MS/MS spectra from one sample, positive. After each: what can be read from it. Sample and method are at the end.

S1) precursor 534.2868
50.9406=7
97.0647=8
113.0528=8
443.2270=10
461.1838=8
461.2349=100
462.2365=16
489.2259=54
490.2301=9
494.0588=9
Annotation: Unknown. Eluted at 7.1 min.

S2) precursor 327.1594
161.0593=2 C10H9O2+
245.1468=2
257.1155=2
267.1026=4 C17H15O3+ loss of C3H8O
281.1523=5
284.1412=6 C18H20O3+•
285.1144=2
286.1196=2
299.1281=29 C18H19O4+ loss of C2H4
299.1649=7 C19H23O3+ loss of CO
308.7523=2
309.1479=10 C20H21O3+ loss of H2O
312.1362=7 C19H20O4+•
327.1594=100 C20H23O4+ (precursor)
Annotation: Ion formula C20H23O4+; adduct and structure open. Estimated probability 1.00. Eluted at 7.0 min.

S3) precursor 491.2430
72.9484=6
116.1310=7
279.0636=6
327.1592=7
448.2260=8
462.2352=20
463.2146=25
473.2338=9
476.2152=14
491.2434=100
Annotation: Unknown. Eluted at 7.1 min.

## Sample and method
Species: Homo sapiens
Instrument: Q Exactive
Study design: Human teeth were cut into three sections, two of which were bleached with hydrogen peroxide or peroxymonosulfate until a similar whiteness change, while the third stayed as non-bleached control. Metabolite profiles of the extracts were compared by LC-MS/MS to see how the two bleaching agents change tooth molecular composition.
Material: tooth crown (enamel and dentin)
Treatment: peroxymonosulfate bleaching
Method: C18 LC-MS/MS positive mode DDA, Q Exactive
Study: phase 3 300 human teeth samples
Accession: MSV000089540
